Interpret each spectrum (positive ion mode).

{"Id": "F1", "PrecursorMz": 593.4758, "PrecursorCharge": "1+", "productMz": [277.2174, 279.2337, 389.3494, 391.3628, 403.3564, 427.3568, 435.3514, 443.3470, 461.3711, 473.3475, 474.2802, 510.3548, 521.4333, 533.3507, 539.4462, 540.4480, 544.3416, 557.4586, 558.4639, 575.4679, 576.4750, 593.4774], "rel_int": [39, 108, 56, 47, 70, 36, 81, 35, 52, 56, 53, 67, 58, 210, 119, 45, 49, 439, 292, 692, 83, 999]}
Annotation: The ion is C36H65O6+. Estimated probability 0.96. Elutes at 1.9 min.
Assigned peaks: 593.4774 precursor | 576.4750 C36H64O5+• | 575.4679 C36H63O5+ (H2O lost) | 558.4639 C36H62O4+• | 557.4586 C36H61O4+ (2 H2O lost) | 539.4462 C36H59O3+ (3 H2O lost) | 521.4333 C36H57O2+ (H8O4 lost) | 403.3564 C27H47O2+ | 279.2337 C18H31O2+ | 277.2174 C18H29O2+

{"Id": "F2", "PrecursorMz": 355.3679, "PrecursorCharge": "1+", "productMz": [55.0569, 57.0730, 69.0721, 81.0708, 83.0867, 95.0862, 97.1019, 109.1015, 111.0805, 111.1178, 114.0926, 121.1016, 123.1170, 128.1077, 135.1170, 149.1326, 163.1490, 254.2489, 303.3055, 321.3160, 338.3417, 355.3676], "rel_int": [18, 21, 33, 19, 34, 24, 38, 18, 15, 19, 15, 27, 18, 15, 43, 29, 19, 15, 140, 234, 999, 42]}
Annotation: Tentative composition C22H47N2O+. Estimated probability 0.81. Elutes at 4.5 min.
Assigned peaks: 355.3676 precursor | 338.3417 C22H44NO+ (NH3 lost) | 135.1170 C10H15+

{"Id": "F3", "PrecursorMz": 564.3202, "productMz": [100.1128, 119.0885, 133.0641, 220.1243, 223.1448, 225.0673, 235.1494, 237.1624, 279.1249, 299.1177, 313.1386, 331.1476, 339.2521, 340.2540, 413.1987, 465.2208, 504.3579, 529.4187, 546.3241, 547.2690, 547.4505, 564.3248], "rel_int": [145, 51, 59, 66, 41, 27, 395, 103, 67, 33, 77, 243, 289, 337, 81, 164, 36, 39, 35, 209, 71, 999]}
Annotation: No confident match or formula. Elutes at 1.8 min.

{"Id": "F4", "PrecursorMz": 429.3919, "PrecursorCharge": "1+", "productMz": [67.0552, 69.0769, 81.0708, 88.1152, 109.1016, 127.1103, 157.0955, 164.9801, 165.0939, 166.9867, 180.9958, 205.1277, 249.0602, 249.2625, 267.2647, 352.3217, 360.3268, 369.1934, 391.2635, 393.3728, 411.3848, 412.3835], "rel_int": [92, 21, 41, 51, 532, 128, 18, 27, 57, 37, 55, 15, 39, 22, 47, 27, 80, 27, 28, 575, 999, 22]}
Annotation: Ion C26H53O4+, likely [M+H]+ of C26H52O4; structure open. Likely class: Fatty Acyls. Estimated probability 0.99. Elutes at 4.5 min.
Assigned peaks: 411.3848 C26H51O3+ (H2O lost) | 393.3728 C26H49O2+ (2 H2O lost) | 109.1016 C8H13+ | 81.0708 C6H9+ | 67.0552 C5H7+

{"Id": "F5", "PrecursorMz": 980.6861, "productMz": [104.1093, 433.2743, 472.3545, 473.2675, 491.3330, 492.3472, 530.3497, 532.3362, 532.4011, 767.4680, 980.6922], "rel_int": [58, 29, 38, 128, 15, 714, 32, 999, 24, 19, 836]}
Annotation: No confident match or formula. Elutes at 2.0 min.

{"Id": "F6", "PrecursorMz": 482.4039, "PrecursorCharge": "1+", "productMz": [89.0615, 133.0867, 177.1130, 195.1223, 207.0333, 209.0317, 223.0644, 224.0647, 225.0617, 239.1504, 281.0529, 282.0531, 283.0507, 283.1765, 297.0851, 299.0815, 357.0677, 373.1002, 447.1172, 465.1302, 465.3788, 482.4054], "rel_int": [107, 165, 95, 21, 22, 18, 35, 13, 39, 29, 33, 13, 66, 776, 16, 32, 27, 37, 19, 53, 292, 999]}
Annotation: Ion C25H56NO7+, likely [M+NH4]+ of C25H52O7; structure open. Likely class: Organooxygen compounds. Estimated probability 0.92. Elutes at 2.1 min.
Candidates for C25H52O7 [M+NH4]+, with the chance of each: CCCCCCCCCCCCCOCCOCCOCCOCCOCCOCCO: 22% | CCCCCCCCCCCC(C)OCCOCCOCCOCCOCCOCCO (in silico): 10% | other: 68%
Assigned peaks: 482.4054 precursor | 465.3788 C25H53O7+ (NH3 lost) | 283.1765 C12H27O7+

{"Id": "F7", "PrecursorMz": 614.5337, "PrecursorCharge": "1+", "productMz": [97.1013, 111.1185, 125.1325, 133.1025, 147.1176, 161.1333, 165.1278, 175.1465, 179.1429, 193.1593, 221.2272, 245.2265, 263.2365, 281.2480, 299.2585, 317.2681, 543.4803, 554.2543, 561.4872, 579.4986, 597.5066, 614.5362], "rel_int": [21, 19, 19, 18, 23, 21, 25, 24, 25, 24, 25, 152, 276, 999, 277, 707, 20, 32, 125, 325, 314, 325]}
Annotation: Ion C36H72NO6+, likely [M+NH4]+ of C36H68O6; structure open. Estimated probability 0.91. Elutes at 2.7 min.
Assigned peaks: 614.5362 precursor | 597.5066 C36H69O6+ (NH3 lost) | 579.4986 C36H67O5+ (H2O + NH3 lost) | 561.4872 C36H65O4+ (2 H2O + NH3 lost) | 317.2681 C18H37O4+ | 299.2585 C18H35O3+ | 281.2480 C18H33O2+ | 263.2365 C18H31O+ | 245.2265 C18H29+

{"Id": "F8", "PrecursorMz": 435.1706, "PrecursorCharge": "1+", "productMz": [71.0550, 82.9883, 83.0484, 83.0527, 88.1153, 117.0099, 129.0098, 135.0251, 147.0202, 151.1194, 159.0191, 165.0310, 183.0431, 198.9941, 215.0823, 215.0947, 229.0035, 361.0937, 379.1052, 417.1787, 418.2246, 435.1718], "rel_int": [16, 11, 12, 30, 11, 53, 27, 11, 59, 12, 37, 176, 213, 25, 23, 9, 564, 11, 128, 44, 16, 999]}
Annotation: Ion C19H33O7P2+, likely [M+H]+ of C19H32O7P2; structure open. Likely class: Benzene and substituted derivatives. Estimated probability 0.93. Elutes at 1.8 min.
Candidates for C19H32O7P2 [M+H]+, with the chance of each: CC(C)(C)c1ccc(OP2OCC(CO)(COP(O)O)CO2)c(C(C)(C)C)c1 (in silico): 20% | other: 80%
Assigned peaks: 435.1718 precursor | 379.1052 C15H25O7P2+ (C4H8 lost) | 229.0035 C5H11O6P2+ | 215.0823 C10H16O3P+ | 165.0310 C5H10O4P+ | 147.0202 C5H8O3P+

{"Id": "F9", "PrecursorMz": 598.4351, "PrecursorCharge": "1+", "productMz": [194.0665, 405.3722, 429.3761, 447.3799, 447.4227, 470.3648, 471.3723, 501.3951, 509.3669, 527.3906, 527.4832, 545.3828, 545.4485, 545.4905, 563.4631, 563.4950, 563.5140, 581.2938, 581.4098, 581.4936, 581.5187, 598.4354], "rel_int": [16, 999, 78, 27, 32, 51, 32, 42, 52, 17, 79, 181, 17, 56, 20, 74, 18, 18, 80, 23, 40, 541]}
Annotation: Ion C33H60NO8+, likely [M+NH4]+ of C33H56O8; structure open. Estimated probability 0.94. Elutes at 3.8 min.
Candidates for C33H56O8 [M+NH4]+, with the chance of each: CCCCCCCCCCCCCCCCCCCCCc1cc(O)cc(OC2OC(C(=O)O)C(O)C(O)C2O)c1 (in silico): 21% | other: 79%
Assigned peaks: 598.4354 precursor | 581.4098 C33H57O8+ (NH3 lost) | 545.3828 C33H53O6+ (2 H2O + NH3 lost) | 509.3669 C33H49O4+ (H11NO4 lost) | 501.3951 C32H53O4+ (CH7NO4 lost) | 470.3648 C30H48NO3+ | 429.3761 C29H49O2+ | 405.3722 C27H49O2+

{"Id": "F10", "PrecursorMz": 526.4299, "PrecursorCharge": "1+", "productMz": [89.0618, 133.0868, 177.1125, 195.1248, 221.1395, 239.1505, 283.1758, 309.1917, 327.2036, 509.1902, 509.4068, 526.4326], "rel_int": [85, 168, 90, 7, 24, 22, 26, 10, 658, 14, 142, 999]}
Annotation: Ion C27H60NO8+, likely [M+NH4]+ of C27H56O8; structure open. Likely class: Organooxygen compounds. Estimated probability 0.92. Elutes at 1.9 min.
Assigned peaks: 526.4326 precursor | 509.4068 C27H57O8+ (NH3 lost) | 327.2036 C14H31O8+

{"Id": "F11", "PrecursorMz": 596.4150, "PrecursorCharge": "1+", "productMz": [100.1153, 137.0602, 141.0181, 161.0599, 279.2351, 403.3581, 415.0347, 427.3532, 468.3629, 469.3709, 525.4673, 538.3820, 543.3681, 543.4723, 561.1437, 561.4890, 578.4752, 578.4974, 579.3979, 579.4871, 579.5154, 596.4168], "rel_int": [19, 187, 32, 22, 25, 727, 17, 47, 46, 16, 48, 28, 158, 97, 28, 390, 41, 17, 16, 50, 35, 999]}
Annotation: Ion C33H58NO8+, likely [M+NH4]+ of C33H54O8; structure open. Estimated probability 0.95. Elutes at 2.7 min.
Assigned peaks: 596.4168 precursor | 543.3681 C33H51O6+ (2 H2O + NH3 lost) | 403.3581 C27H47O2+ | 141.0181 C6H5O4+ | 137.0602 C8H9O2+

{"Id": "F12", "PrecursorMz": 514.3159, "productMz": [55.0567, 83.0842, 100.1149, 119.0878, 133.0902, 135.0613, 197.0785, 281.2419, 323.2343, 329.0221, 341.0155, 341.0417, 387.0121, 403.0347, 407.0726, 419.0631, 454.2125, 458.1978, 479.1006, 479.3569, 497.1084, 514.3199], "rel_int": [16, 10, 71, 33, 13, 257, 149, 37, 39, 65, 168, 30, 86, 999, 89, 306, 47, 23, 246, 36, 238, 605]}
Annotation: No confident match or formula. Elutes at 3.1 min.

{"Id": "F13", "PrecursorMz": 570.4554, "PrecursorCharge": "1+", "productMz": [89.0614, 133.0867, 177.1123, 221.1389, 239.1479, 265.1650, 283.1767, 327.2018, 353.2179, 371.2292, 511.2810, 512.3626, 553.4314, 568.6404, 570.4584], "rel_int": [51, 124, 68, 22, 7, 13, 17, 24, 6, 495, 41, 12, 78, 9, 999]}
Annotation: Ion C29H64NO9+, likely [M+NH4]+ of C29H60O9; structure open. Likely class: Organooxygen compounds. Estimated probability 0.96. Elutes at 1.9 min.
Candidates for C29H60O9 [M+NH4]+, with the chance of each: CCCCCCCCCCCC(C)OCCOCCOCCOCCOCCOCCOCCOCCO: 23% | CCCCCCCCCCCCCOCCOCCOCCOCCOCCOCCOCCOCCO: 6% | CCCCCCC(CCCCCC)OCCOCCOCCOCCOCCOCCOCCOCCO (in silico): 3% | other: 68%
Assigned peaks: 570.4584 precursor | 553.4314 C29H61O9+ (NH3 lost) | 371.2292 C16H35O9+ | 327.2018 C14H31O8+ | 221.1389 C10H21O5+ | 177.1123 C8H17O4+ | 133.0867 C6H13O3+

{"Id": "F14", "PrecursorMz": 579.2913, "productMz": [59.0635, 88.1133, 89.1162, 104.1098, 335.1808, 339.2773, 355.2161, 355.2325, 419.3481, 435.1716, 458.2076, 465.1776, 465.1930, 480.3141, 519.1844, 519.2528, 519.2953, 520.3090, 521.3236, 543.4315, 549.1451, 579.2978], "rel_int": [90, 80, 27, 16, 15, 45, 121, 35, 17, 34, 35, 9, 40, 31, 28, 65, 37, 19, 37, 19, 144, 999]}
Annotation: Unassigned. Elutes at 1.9 min.

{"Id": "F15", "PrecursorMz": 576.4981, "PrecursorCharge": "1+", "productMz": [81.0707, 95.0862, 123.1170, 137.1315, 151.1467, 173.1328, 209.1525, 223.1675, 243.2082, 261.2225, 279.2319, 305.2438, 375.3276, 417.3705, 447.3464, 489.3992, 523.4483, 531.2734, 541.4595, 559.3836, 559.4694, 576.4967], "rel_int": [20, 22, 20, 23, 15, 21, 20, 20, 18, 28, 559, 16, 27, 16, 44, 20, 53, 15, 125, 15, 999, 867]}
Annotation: Ion C36H66NO4+, likely [M+NH4]+ of C36H62O4; structure open. Likely class: Fatty Acyls. Estimated probability 0.98. Elutes at 4.0 min.
Assigned peaks: 576.4967 precursor | 559.4694 C36H63O4+ (NH3 lost) | 541.4595 C36H61O3+ (H2O + NH3 lost) | 523.4483 C36H59O2+ (2 H2O + NH3 lost) | 447.3464 C28H47O4+ | 279.2319 C18H31O2+

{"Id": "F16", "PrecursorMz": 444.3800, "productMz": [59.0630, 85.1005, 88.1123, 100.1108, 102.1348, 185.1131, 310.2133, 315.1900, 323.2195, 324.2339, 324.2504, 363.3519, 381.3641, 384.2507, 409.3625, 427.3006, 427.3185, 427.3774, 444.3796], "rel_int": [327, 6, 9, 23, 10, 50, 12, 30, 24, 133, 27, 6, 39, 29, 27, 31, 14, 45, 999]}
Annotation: No annotation. Elutes at 3.0 min.

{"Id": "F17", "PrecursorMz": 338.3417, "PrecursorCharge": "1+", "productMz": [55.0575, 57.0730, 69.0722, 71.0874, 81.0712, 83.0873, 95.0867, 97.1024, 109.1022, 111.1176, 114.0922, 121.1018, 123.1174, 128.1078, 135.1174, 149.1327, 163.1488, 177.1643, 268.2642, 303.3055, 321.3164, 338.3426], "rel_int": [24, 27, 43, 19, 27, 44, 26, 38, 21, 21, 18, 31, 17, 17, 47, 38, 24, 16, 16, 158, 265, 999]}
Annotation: The ion is C22H44NO+. Likely class: Fatty Acyls. Estimated probability 1.00. Elutes at 4.4 min.
Assigned peaks: 338.3426 precursor | 321.3164 C22H41O+ (NH3 lost) | 303.3055 C22H39+ (H2O + NH3 lost) | 268.2642 C17H34NO+ (C5H10 lost) | 177.1643 C13H21+ | 163.1488 C12H19+ | 149.1327 C11H17+ | 135.1174 C10H15+ | 128.1078 C7H14NO+ | 123.1174 C9H15+ | 121.1018 C9H13+ | 114.0922 C6H12NO+ | 111.1176 C8H15+ | 109.1022 C8H13+ | 97.1024 C7H13+ | 95.0867 C7H11+ | 81.0712 C6H9+

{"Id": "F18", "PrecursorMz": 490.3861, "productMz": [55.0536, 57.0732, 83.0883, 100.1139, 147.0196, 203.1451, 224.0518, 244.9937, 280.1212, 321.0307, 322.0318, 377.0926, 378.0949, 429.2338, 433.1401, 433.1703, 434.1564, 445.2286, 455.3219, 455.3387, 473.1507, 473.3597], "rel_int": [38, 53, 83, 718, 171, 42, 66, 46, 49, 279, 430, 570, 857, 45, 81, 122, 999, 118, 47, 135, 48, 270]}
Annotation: No confident match or formula. Elutes at 2.0 min.

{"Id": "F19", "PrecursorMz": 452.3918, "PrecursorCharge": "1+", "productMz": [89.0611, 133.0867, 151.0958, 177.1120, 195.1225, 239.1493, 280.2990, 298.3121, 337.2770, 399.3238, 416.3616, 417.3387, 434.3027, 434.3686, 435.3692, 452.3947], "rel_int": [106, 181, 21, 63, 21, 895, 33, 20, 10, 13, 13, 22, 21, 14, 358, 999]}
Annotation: Ion C24H54NO6+, likely [M+NH4]+ of C24H50O6; structure open. Likely class: Organooxygen compounds. Estimated probability 0.98. Elutes at 2.4 min.
Candidates for C24H50O6 [M+NH4]+, with the chance of each: CCCCCCCCCCCCCCOCCOCCOCCOCCOCCO: 43% | CCCCCCCCCCCCC(C)OCCOCCOCCOCCOCCO (in silico): 5% | other: 52%
Assigned peaks: 452.3947 precursor | 435.3692 C24H51O6+ (NH3 lost) | 239.1493 C10H23O6+

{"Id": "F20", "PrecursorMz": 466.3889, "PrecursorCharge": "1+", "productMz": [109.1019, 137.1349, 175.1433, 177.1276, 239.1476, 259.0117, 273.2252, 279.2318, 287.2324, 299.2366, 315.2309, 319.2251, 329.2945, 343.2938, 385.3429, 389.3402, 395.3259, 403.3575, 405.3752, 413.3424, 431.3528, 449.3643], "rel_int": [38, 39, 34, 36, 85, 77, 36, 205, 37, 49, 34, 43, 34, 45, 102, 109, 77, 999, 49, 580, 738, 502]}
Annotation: The ion is C28H52NO4+. Estimated probability 1.00. Elutes at 2.0 min.
Assigned peaks: 449.3643 C28H49O4+ (NH3 lost) | 431.3528 C28H47O3+ (H2O + NH3 lost) | 413.3424 C28H45O2+ (2 H2O + NH3 lost) | 405.3752 C27H49O2+ (CH3NO2 lost) | 403.3575 C27H47O2+ (CH5NO2 lost) | 389.3402 C26H45O2+ (C2H7NO2 lost) | 279.2318 C18H31O2+

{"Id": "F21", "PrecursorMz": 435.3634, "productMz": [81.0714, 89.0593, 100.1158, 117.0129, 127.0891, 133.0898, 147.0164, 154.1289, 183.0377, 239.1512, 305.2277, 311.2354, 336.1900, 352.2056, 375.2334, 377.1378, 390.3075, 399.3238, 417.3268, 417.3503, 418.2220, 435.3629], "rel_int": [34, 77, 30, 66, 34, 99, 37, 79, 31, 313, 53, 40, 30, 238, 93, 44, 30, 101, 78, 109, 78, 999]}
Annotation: No annotation. Elutes at 2.5 min.

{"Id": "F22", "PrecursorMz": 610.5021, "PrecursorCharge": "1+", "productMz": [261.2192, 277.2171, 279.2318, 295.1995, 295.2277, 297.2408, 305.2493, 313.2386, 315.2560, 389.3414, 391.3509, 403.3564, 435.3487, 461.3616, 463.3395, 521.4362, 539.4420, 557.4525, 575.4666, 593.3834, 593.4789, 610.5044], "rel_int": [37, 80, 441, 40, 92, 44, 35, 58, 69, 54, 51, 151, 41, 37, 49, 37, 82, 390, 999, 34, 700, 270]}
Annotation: Ion C36H68NO6+, likely [M+NH4]+ of C36H64O6; structure open. Estimated probability 0.98. Elutes at 2.2 min.
Assigned peaks: 610.5044 precursor | 593.4789 C36H65O6+ (NH3 lost) | 575.4666 C36H63O5+ (H2O + NH3 lost) | 435.3487 C27H47O4+ | 403.3564 C27H47O2+ | 389.3414 C26H45O2+ | 313.2386 C18H33O4+ | 295.2277 C18H31O3+ | 279.2318 C18H31O2+ | 277.2171 C18H29O2+

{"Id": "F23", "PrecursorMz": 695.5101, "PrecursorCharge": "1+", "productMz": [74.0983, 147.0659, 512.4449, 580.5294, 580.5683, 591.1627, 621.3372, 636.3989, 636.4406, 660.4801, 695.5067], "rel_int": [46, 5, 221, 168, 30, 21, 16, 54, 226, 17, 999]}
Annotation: [M+Na]+ of SM 32:2;O2, C37H73N2O6P. Estimated probability 0.94. Elutes at 4.5 min.
Assigned peaks: 695.5067 precursor | 636.4406 C34H64NNaO6P+ (C3H9N lost)

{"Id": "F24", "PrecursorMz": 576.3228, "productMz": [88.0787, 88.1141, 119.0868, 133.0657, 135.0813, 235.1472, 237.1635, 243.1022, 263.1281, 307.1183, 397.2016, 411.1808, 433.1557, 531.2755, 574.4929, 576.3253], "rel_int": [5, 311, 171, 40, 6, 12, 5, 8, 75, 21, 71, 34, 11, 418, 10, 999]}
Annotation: No confident match or formula. Elutes at 2.1 min.

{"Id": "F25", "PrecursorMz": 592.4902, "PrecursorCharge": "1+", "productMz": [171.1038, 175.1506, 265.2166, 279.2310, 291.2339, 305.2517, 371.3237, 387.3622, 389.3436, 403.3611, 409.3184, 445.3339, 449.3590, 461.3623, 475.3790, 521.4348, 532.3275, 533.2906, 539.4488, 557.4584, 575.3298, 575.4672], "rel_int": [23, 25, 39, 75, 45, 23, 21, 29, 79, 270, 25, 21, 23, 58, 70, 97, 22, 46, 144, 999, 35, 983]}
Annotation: Ion C36H66NO5+, likely [M+NH4]+ of C36H62O5; structure open. Estimated probability 0.92. Elutes at 2.6 min.
Assigned peaks: 575.4672 C36H63O5+ (NH3 lost) | 557.4584 C36H61O4+ (H2O + NH3 lost) | 539.4488 C36H59O3+ (2 H2O + NH3 lost) | 521.4348 C36H57O2+ (H9NO3 lost) | 475.3790 C30H51O4+ | 461.3623 C29H49O4+ | 389.3436 C26H45O2+ | 291.2339 C19H31O2+ | 279.2310 C18H31O2+

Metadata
Sample origin: Rattus norvegicus
Run details: material: plasma; method: RP LC-QTOF
Title: Metabolomics Workbench ST000759 - GNPS - Age and exercise effect on metabolomics in rats
Keywords: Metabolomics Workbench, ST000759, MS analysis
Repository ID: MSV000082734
